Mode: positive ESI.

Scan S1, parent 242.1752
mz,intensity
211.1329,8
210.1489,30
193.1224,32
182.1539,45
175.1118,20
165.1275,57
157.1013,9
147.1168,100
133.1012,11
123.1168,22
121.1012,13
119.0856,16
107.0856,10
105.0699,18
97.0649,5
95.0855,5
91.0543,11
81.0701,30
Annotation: Ion formula C13H24NO3+; adduct and structure open. RT 462 s.
Assigned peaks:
- 81.0701 C6H9+
- 91.0543 C7H7+
- 95.0855 C7H11+
- 97.0649 C6H9O+
- 105.0699 C8H9+
- 107.0856 C8H11+
- 119.0856 C9H11+
- 121.1012 C9H13+
- 123.1168 C9H15+
- 133.1012 C10H13+
- 147.1168 C11H15+ loss of C2H9NO3
- 157.1013 C12H13+ loss of CH11NO3
- 165.1275 C11H17O+ loss of C2H7NO2
- 175.1118 C12H15O+ loss of CH9NO2
- 182.1539 C11H20NO+ loss of C2H4O2
- 193.1224 C12H17O2+ loss of CH7NO
- 210.1489 C12H20NO2+ loss of CH4O
- 211.1329 C12H19O3+ loss of CH5N

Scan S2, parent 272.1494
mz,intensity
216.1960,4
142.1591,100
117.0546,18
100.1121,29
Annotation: Tentative composition C13H22NO5+. RT 465 s.
Assigned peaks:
- 100.1121 C6H14N+
- 117.0546 C5H9O3+
- 142.1591 C9H20N+

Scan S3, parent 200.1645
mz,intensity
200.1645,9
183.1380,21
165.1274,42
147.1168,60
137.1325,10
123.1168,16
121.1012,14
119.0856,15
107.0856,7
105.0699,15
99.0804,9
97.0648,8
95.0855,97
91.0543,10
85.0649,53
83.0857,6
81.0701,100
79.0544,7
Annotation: Ion formula C11H22NO2+; adduct and structure open. RT 462 s.
Assigned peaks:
- 79.0544 C6H7+
- 81.0701 C6H9+
- 83.0857 C6H11+
- 85.0649 C5H9O+
- 91.0543 C7H7+
- 95.0855 C7H11+
- 97.0648 C6H9O+
- 99.0804 C6H11O+
- 105.0699 C8H9+ loss of C3H13NO2
- 107.0856 C8H11+ loss of C3H11NO2
- 119.0856 C9H11+ loss of C2H11NO2
- 121.1012 C9H13+ loss of C2H9NO2
- 123.1168 C9H15+ loss of C2H7NO2
- 137.1325 C10H17+ loss of CH5NO2
- 147.1168 C11H15+ loss of 2 H2O + NH3
- 165.1274 C11H17O+ loss of H2O + NH3
- 183.1380 C11H19O2+ loss of NH3
- 200.1645 C11H22NO2+ (precursor)

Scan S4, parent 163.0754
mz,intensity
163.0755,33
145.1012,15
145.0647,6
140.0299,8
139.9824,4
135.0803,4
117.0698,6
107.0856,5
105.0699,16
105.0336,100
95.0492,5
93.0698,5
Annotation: Ion formula C10H11O2+; adduct and structure open. RT 457 s.
Assigned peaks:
- 93.0698 C7H9+ loss of C3H2O2
- 95.0492 C6H7O+ loss of C4H4O
- 105.0336 C7H5O+ loss of C3H6O
- 105.0699 C8H9+ loss of C2H2O2
- 107.0856 C8H11+ loss of C2O2
- 117.0698 C9H9+ loss of CH2O2
- 135.0803 C9H11O+ loss of CO
- 145.0647 C10H9O+ loss of H2O
- 163.0755 C10H11O2+ (precursor)

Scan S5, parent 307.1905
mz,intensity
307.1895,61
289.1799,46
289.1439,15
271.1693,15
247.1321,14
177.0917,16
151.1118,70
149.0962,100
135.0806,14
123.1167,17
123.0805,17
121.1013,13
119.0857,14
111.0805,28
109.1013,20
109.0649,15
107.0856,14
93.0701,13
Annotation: Ion formula C18H27O4+; adduct and structure open. RT 453 s.
Assigned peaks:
- 93.0701 C7H9+
- 107.0856 C8H11+
- 109.0649 C7H9O+
- 109.1013 C8H13+
- 111.0805 C7H11O+
- 119.0857 C9H11+
- 121.1013 C9H13+
- 123.0805 C8H11O+
- 123.1167 C9H15+
- 135.0806 C9H11O+
- 149.0962 C10H13O+
- 151.1118 C10H15O+
- 177.0917 C11H13O2+
- 247.1321 C15H19O3+ loss of C3H8O
- 271.1693 C18H23O2+ loss of 2 H2O
- 289.1799 C18H25O3+ loss of H2O
- 307.1895 C18H27O4+ (precursor)

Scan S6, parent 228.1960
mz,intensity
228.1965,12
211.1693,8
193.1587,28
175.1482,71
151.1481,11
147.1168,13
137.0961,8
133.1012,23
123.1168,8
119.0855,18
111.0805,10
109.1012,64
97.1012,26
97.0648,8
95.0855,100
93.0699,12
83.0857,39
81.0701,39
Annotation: Ion formula C13H26NO2+; adduct and structure open. Class: Fatty Acyls. RT 494 s.
Assigned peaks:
- 81.0701 C6H9+
- 83.0857 C6H11+
- 93.0699 C7H9+
- 95.0855 C7H11+
- 97.0648 C6H9O+
- 97.1012 C7H13+
- 109.1012 C8H13+
- 111.0805 C7H11O+
- 119.0855 C9H11+
- 123.1168 C9H15+
- 133.1012 C10H13+ loss of C3H13NO2
- 147.1168 C11H15+ loss of C2H11NO2
- 151.1481 C11H19+ loss of C2H7NO2
- 175.1482 C13H19+ loss of 2 H2O + NH3
- 193.1587 C13H21O+ loss of H2O + NH3
- 211.1693 C13H23O2+ loss of NH3
- 228.1965 C13H26NO2+ (precursor)

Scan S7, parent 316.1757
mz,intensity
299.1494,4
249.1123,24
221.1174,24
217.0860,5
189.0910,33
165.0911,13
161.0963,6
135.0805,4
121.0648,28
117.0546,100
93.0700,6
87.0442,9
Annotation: C15H26NO6+; most likely C15H22O6 as [M+NH4]+. No structure assigned. RT 467 s.
Structure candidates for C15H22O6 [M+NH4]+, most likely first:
- methyl 2-[2-[2-(2-phenoxyethoxy)ethoxy]ethoxy]acetate, COC(=O)COCCOCCOCCOc1ccccc1 (43%)
- other (57%)
Assigned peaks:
- 87.0442 C4H7O2+
- 93.0700 C7H9+
- 117.0546 C5H9O3+
- 121.0648 C8H9O+
- 135.0805 C9H11O+
- 161.0963 C11H13O+
- 165.0911 C10H13O2+
- 189.0910 C12H13O2+
- 217.0860 C13H13O3+ loss of C2H13NO3
- 221.1174 C13H17O3+ loss of C2H9NO3
- 249.1123 C14H17O4+ loss of CH9NO2
- 299.1494 C15H23O6+ loss of NH3

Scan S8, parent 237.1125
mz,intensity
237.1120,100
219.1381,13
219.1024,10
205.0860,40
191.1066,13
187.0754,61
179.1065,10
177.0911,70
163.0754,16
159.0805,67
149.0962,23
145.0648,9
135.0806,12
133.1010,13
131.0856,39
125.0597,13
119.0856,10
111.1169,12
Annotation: Ion formula C13H17O4+; adduct and structure open. RT 463 s.
Assigned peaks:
- 119.0856 C9H11+
- 125.0597 C7H9O2+
- 131.0856 C10H11+
- 133.1010 C10H13+
- 135.0806 C9H11O+
- 145.0648 C10H9O+ loss of C3H8O3
- 149.0962 C10H13O+ loss of C3H4O3
- 159.0805 C11H11O+ loss of C2H6O3
- 163.0754 C10H11O2+ loss of C3H6O2
- 177.0911 C11H13O2+ loss of C2H4O2
- 179.1065 C11H15O2+ loss of C2H2O2
- 187.0754 C12H11O2+ loss of CH6O2
- 191.1066 C12H15O2+ loss of CH2O2
- 205.0860 C12H13O3+ loss of CH4O
- 219.1024 C13H15O3+ loss of H2O
- 237.1120 C13H17O4+ (precursor)

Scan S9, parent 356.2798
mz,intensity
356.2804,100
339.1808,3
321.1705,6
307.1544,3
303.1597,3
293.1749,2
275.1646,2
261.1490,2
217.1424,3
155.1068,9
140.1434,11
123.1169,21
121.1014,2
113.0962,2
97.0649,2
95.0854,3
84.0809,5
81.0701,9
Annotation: C20H38NO4+; most likely C20H37NO4 as [M+H]+. No structure assigned. Class: Fatty Acyls. RT 460 s.
Assigned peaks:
- 81.0701 C6H9+
- 84.0809 C5H10N+
- 95.0854 C7H11+
- 97.0649 C6H9O+
- 113.0962 C7H13O+
- 121.1014 C9H13+
- 123.1169 C9H15+
- 140.1434 C9H18N+
- 155.1068 C9H15O2+
- 356.2804 C20H38NO4+ (precursor)

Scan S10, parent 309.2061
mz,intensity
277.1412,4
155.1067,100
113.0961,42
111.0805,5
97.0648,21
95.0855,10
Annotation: Ion formula C18H29O4+; adduct and structure open. RT 474 s.
Assigned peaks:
- 95.0855 C7H11+
- 97.0648 C6H9O+
- 111.0805 C7H11O+
- 113.0961 C7H13O+
- 155.1067 C9H15O2+

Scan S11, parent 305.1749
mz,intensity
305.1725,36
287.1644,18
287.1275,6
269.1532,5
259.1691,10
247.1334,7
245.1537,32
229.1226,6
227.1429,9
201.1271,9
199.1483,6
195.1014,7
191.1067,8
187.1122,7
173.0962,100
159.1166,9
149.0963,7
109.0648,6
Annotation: Ion formula C18H25O4+; adduct and structure open. RT 447 s.
Assigned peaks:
- 109.0648 C7H9O+
- 149.0963 C10H13O+
- 159.1166 C12H15+
- 173.0962 C12H13O+
- 187.1122 C13H15O+
- 191.1067 C12H15O2+
- 195.1014 C11H15O3+
- 199.1483 C15H19+
- 201.1271 C14H17O+
- 227.1429 C16H19O+ loss of C2H6O3
- 229.1226 C15H17O2+ loss of C3H8O2
- 245.1537 C16H21O2+ loss of C2H4O2
- 247.1334 C15H19O3+ loss of C3H6O
- 259.1691 C17H23O2+ loss of CH2O2
- 269.1532 C18H21O2+ loss of 2 H2O
- 287.1644 C18H23O3+ loss of H2O
- 305.1725 C18H25O4+ (precursor)

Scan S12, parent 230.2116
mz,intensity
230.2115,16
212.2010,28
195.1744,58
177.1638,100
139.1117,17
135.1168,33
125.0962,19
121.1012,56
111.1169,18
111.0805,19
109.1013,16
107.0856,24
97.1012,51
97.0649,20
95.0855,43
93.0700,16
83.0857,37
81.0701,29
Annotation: Ion formula C13H28NO2+; adduct and structure open. RT 456 s.
Assigned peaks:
- 81.0701 C6H9+
- 83.0857 C6H11+
- 93.0700 C7H9+
- 95.0855 C7H11+
- 97.0649 C6H9O+
- 97.1012 C7H13+
- 107.0856 C8H11+
- 109.1013 C8H13+
- 111.0805 C7H11O+
- 111.1169 C8H15+
- 121.1012 C9H13+
- 125.0962 C8H13O+
- 135.1168 C10H15+ loss of C3H13NO2
- 177.1638 C13H21+ loss of 2 H2O + NH3
- 195.1744 C13H23O+ loss of H2O + NH3
- 212.2010 C13H26NO+ loss of H2O
- 230.2115 C13H28NO2+ (precursor)

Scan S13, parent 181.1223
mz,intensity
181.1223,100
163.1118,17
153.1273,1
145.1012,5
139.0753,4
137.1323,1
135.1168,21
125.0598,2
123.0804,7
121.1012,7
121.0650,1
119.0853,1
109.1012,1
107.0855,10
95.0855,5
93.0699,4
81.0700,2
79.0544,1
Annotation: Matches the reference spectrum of Dihydroactinidiolide. Formula C11H16O2, ion [M+H]+, structure CC1(C)CCCC2(C)OC(=O)C=C12. RT 472 s.
Assigned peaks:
- 79.0544 C6H7+
- 81.0700 C6H9+
- 93.0699 C7H9+ loss of C4H8O2
- 95.0855 C7H11+ loss of C4H6O2
- 107.0855 C8H11+ loss of C3H6O2
- 109.1012 C8H13+ loss of C3H4O2
- 119.0853 C9H11+ loss of C2H6O2
- 121.0650 C8H9O+ loss of C3H8O
- 121.1012 C9H13+ loss of C2H4O2
- 123.0804 C8H11O+ loss of C3H6O
- 125.0598 C7H9O2+ loss of C4H8
- 135.1168 C10H15+ loss of CH2O2
- 137.1323 C10H17+ loss of CO2
- 139.0753 C8H11O2+ loss of C3H6
- 145.1012 C11H13+ loss of 2 H2O
- 153.1273 C10H17O+ loss of CO
- 163.1118 C11H15O+ loss of H2O
- 181.1223 C11H17O2+ (precursor)

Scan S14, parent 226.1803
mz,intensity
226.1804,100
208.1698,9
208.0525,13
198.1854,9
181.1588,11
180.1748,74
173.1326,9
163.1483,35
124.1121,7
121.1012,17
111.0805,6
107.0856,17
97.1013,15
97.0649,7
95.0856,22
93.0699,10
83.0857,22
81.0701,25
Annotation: Level 3: related to the [M+H-H2O]+ ion of Brassylic acid, O=C(O)CCCCCCCCCCCC(=O)O, with +HN -O (-0.9840 Da). Ion formula C13H24NO2+. Most simply O replaced by NH (such as acid to amide), position undetermined. The scaffold is a hypothesis. RT 444 s.
Assigned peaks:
- 81.0701 C6H9+
- 83.0857 C6H11+
- 93.0699 C7H9+
- 95.0856 C7H11+
- 97.0649 C6H9O+
- 97.1013 C7H13+
- 107.0856 C8H11+
- 111.0805 C7H11O+
- 121.1012 C9H13+
- 124.1121 C8H14N+
- 163.1483 C12H19+ loss of CH5NO2
- 173.1326 C13H17+ loss of 2 H2O + NH3
- 180.1748 C12H22N+ loss of CH2O2
- 181.1588 C12H21O+ loss of CH3NO
- 208.1698 C13H22NO+ loss of H2O
- 226.1804 C13H24NO2+ (precursor)

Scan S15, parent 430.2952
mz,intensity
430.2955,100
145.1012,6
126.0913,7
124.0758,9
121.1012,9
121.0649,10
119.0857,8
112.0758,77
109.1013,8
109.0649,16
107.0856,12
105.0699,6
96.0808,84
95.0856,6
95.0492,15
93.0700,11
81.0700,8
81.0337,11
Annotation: Ion formula C26H40NO4+; adduct and structure open. RT 490 s.
Assigned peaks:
- 81.0337 C5H5O+
- 81.0700 C6H9+
- 93.0700 C7H9+
- 95.0492 C6H7O+
- 95.0856 C7H11+
- 96.0808 C6H10N+
- 105.0699 C8H9+
- 107.0856 C8H11+
- 109.0649 C7H9O+
- 109.1013 C8H13+
- 112.0758 C6H10NO+
- 119.0857 C9H11+
- 121.0649 C8H9O+
- 121.1012 C9H13+
- 124.0758 C7H10NO+
- 126.0913 C7H12NO+
- 145.1012 C11H13+
- 430.2955 C26H40NO4+ (precursor)

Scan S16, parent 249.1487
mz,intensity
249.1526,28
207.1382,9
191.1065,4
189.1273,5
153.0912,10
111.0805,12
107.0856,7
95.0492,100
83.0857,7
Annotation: Ion formula C15H21O3+; adduct and structure open. RT 459 s.
Assigned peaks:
- 83.0857 C6H11+
- 95.0492 C6H7O+
- 107.0856 C8H11+
- 111.0805 C7H11O+
- 153.0912 C9H13O2+ loss of C6H8O
- 189.1273 C13H17O+ loss of C2H4O2
- 191.1065 C12H15O2+ loss of C3H6O
- 207.1382 C13H19O2+ loss of C2H2O

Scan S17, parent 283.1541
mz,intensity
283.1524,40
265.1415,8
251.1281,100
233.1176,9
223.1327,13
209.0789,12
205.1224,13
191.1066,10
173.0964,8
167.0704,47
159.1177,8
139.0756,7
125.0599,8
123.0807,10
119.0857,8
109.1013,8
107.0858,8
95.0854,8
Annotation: C15H23O5+; most likely C15H22O5 as [M+H]+. No structure assigned. RT 457 s.
Assigned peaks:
- 95.0854 C7H11+
- 107.0858 C8H11+
- 109.1013 C8H13+
- 119.0857 C9H11+
- 123.0807 C8H11O+
- 125.0599 C7H9O2+
- 139.0756 C8H11O2+
- 159.1177 C12H15+
- 167.0704 C9H11O3+
- 173.0964 C12H13O+
- 191.1066 C12H15O2+ loss of C3H8O3
- 205.1224 C13H17O2+ loss of C2H6O3
- 223.1327 C13H19O3+ loss of C2H4O2
- 233.1176 C14H17O3+ loss of CH6O2
- 251.1281 C14H19O4+ loss of CH4O
- 283.1524 C15H23O5+ (precursor)

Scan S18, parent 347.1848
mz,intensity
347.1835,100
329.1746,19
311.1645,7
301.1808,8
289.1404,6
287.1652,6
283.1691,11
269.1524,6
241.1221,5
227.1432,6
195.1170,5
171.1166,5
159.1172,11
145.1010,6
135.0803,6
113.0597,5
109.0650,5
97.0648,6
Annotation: Tentative composition C20H27O5+. RT 467 s.
Assigned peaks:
- 97.0648 C6H9O+
- 109.0650 C7H9O+
- 113.0597 C6H9O2+
- 135.0803 C9H11O+
- 145.1010 C11H13+
- 159.1172 C12H15+
- 171.1166 C13H15+
- 195.1170 C15H15+
- 227.1432 C16H19O+
- 241.1221 C16H17O2+
- 283.1691 C19H23O2+ loss of CH2O2 + H2O
- 287.1652 C18H23O3+ loss of C2H4O2
- 301.1808 C19H25O3+ loss of CH2O2
- 311.1645 C20H23O3+ loss of 2 H2O
- 329.1746 C20H25O4+ loss of H2O
- 347.1835 C20H27O5+ (precursor)

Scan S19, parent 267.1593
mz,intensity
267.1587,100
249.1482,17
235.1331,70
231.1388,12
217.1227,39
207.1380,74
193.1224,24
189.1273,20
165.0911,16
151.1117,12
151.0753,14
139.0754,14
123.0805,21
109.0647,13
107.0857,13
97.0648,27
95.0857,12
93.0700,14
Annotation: Ion formula C15H23O4+; adduct and structure open. RT 467 s.
Assigned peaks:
- 93.0700 C7H9+
- 95.0857 C7H11+
- 97.0648 C6H9O+
- 107.0857 C8H11+
- 109.0647 C7H9O+
- 123.0805 C8H11O+
- 139.0754 C8H11O2+
- 151.0753 C9H11O2+
- 151.1117 C10H15O+
- 165.0911 C10H13O2+
- 189.1273 C13H17O+ loss of C2H6O3
- 193.1224 C12H17O2+ loss of C3H6O2
- 207.1380 C13H19O2+ loss of C2H4O2
- 217.1227 C14H17O2+ loss of CH6O2
- 231.1388 C15H19O2+ loss of 2 H2O
- 235.1331 C14H19O3+ loss of CH4O
- 249.1482 C15H21O3+ loss of H2O
- 267.1587 C15H23O4+ (precursor)

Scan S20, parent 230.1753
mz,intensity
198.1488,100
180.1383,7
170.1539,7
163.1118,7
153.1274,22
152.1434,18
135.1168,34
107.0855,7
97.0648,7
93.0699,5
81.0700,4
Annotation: C12H24NO3+; most likely C12H23NO3 as [M+H]+. No structure assigned. RT 447 s.
Assigned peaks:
- 81.0700 C6H9+
- 93.0699 C7H9+
- 97.0648 C6H9O+
- 107.0855 C8H11+
- 135.1168 C10H15+ loss of C2H9NO3
- 152.1434 C10H18N+ loss of C2H6O3
- 153.1274 C10H17O+ loss of C2H7NO2
- 163.1118 C11H15O+ loss of CH9NO2
- 170.1539 C10H20NO+ loss of C2H4O2
- 180.1383 C11H18NO+ loss of CH6O2
- 198.1488 C11H20NO2+ loss of CH4O

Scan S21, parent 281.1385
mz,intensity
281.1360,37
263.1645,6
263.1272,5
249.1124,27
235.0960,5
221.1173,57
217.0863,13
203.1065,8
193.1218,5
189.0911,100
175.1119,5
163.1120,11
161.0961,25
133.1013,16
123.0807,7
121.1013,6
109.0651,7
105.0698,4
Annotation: Ion formula C15H21O5+; adduct and structure open. RT 467 s.
Assigned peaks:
- 105.0698 C8H9+
- 109.0651 C7H9O+
- 121.1013 C9H13+
- 123.0807 C8H11O+
- 133.1013 C10H13+
- 161.0961 C11H13O+
- 163.1120 C11H15O+
- 175.1119 C12H15O+
- 189.0911 C12H13O2+ loss of C3H8O3
- 193.1218 C12H17O2+ loss of C3H4O3
- 203.1065 C13H15O2+ loss of C2H6O3
- 217.0863 C13H13O3+ loss of C2H8O2
- 221.1173 C13H17O3+ loss of C2H4O2
- 235.0960 C13H15O4+ loss of C2H6O
- 249.1124 C14H17O4+ loss of CH4O
- 263.1272 C15H19O4+ loss of H2O
- 281.1360 C15H21O5+ (precursor)

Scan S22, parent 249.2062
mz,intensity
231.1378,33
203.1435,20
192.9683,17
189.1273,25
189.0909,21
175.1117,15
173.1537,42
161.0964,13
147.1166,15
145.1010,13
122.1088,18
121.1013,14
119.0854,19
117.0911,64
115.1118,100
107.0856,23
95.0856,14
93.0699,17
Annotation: C13H29O4+; most likely C13H28O4 as [M+H]+. No structure assigned. RT 485 s.
Assigned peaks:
- 93.0699 C7H9+
- 95.0856 C7H11+
- 107.0856 C8H11+
- 115.1118 C7H15O+
- 117.0911 C6H13O2+
- 119.0854 C9H11+
- 121.1013 C9H13+
- 147.1166 C11H15+
- 173.1537 C10H21O2+ loss of C3H8O2

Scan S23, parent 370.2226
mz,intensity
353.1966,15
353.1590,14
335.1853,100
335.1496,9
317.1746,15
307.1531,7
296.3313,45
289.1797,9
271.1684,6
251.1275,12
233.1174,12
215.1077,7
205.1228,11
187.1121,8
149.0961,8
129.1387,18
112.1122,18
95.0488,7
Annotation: C19H32NO6+; most likely C19H28O6 as [M+NH4]+. No structure assigned. RT 447 s.
Assigned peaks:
- 95.0488 C6H7O+
- 149.0961 C10H13O+
- 187.1121 C13H15O+
- 205.1228 C13H17O2+
- 251.1275 C14H19O4+
- 289.1797 C18H25O3+ loss of CH7NO3
- 317.1746 C19H25O4+ loss of 2 H2O + NH3
- 335.1853 C19H27O5+ loss of H2O + NH3
- 353.1966 C19H29O6+ loss of NH3

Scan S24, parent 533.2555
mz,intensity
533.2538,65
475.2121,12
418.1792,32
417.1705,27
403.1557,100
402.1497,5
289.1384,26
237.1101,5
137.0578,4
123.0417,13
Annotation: Not annotated. RT 449 s.

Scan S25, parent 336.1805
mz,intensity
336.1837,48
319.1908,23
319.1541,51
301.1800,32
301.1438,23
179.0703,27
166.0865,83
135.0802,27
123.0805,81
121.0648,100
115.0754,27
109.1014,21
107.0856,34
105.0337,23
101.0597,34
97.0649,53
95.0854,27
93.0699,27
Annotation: Ion formula C18H26NO5+; adduct and structure open. RT 452 s.
Assigned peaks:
- 93.0699 C7H9+
- 95.0854 C7H11+
- 97.0649 C6H9O+
- 101.0597 C5H9O2+
- 105.0337 C7H5O+
- 107.0856 C8H11+
- 109.1014 C8H13+
- 115.0754 C6H11O2+
- 121.0648 C8H9O+
- 123.0805 C8H11O+
- 135.0802 C9H11O+
- 166.0865 C9H12NO2+
- 179.0703 C10H11O3+
- 301.1438 C18H21O4+ loss of H2O + NH3
- 319.1541 C18H23O5+ loss of NH3
- 336.1837 C18H26NO5+ (precursor)

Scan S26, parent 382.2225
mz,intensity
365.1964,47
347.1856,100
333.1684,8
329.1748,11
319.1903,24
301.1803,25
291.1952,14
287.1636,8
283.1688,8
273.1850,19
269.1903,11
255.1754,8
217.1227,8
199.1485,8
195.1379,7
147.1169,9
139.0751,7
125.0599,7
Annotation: C20H32NO6+; most likely C20H28O6 as [M+NH4]+. No structure assigned. RT 485 s.
Assigned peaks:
- 125.0599 C7H9O2+
- 139.0751 C8H11O2+
- 147.1169 C11H15+
- 195.1379 C12H19O2+
- 199.1485 C15H19+
- 217.1227 C14H17O2+
- 255.1754 C18H23O+
- 269.1903 C19H25O+
- 273.1850 C18H25O2+
- 283.1688 C19H23O2+ loss of CH9NO4
- 287.1636 C18H23O3+ loss of C2H9NO3
- 291.1952 C18H27O3+ loss of C2H5NO3
- 301.1803 C19H25O3+ loss of CH7NO3
- 319.1903 C19H27O4+ loss of CH5NO2
- 329.1748 C20H25O4+ loss of 2 H2O + NH3
- 347.1856 C20H27O5+ loss of H2O + NH3
- 365.1964 C20H29O6+ loss of NH3

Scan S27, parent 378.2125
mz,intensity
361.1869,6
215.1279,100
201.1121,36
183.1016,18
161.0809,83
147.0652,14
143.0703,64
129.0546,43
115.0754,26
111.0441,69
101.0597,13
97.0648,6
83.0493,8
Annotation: C17H32NO8+; most likely C17H28O8 as [M+NH4]+. No structure assigned. RT 478 s.
Structure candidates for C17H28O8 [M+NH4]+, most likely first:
- COC(=O)CCCCC(=O)OCCCCOC(=O)CCCCC(=O)O (in silico) (7%)
- O=C(O)CCCCCC(=O)OCCCCOC(=O)CCCCC(=O)O (in silico) (4%)
- other (89%)
Assigned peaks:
- 83.0493 C5H7O+
- 97.0648 C6H9O+
- 101.0597 C5H9O2+
- 111.0441 C6H7O2+
- 115.0754 C6H11O2+
- 129.0546 C6H9O3+
- 143.0703 C7H11O3+
- 147.0652 C6H11O4+
- 161.0809 C7H13O4+
- 183.1016 C10H15O3+
- 201.1121 C10H17O4+
- 215.1279 C11H19O4+
- 361.1869 C17H29O8+ loss of NH3

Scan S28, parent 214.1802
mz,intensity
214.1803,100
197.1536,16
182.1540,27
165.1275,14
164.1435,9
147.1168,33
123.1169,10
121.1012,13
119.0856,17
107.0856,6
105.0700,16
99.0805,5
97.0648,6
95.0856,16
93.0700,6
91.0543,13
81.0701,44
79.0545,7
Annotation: Ion formula C12H24NO2+; adduct and structure open. RT 461 s.
Assigned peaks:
- 79.0545 C6H7+
- 81.0701 C6H9+
- 91.0543 C7H7+
- 93.0700 C7H9+
- 95.0856 C7H11+
- 97.0648 C6H9O+
- 99.0805 C6H11O+
- 105.0700 C8H9+
- 107.0856 C8H11+
- 119.0856 C9H11+ loss of C3H13NO2
- 121.1012 C9H13+ loss of C3H11NO2
- 123.1169 C9H15+ loss of C3H9NO2
- 147.1168 C11H15+ loss of CH9NO2
- 164.1435 C11H18N+ loss of CH6O2
- 165.1275 C11H17O+ loss of CH7NO
- 182.1540 C11H20NO+ loss of CH4O
- 197.1536 C12H21O2+ loss of NH3
- 214.1803 C12H24NO2+ (precursor)

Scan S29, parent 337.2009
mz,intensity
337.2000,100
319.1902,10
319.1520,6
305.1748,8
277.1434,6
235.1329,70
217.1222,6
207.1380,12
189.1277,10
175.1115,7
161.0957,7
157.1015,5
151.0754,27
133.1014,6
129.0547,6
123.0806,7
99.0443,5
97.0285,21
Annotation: Ion formula C19H29O5+; adduct and structure open. RT 475 s.
Assigned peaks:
- 97.0285 C5H5O2+
- 99.0443 C5H7O2+
- 123.0806 C8H11O+
- 129.0547 C6H9O3+
- 133.1014 C10H13+
- 151.0754 C9H11O2+
- 157.1015 C12H13+
- 161.0957 C11H13O+
- 175.1115 C12H15O+
- 189.1277 C13H17O+
- 207.1380 C13H19O2+
- 217.1222 C14H17O2+
- 235.1329 C14H19O3+
- 277.1434 C16H21O4+ loss of C3H8O
- 305.1748 C18H25O4+ loss of CH4O
- 319.1902 C19H27O4+ loss of H2O
- 337.2000 C19H29O5+ (precursor)

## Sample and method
Source given for the study: environmental samples
Acquired on: Q Exactive
Extract: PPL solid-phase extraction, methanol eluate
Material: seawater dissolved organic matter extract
Setting: dark incubation experiment
Project: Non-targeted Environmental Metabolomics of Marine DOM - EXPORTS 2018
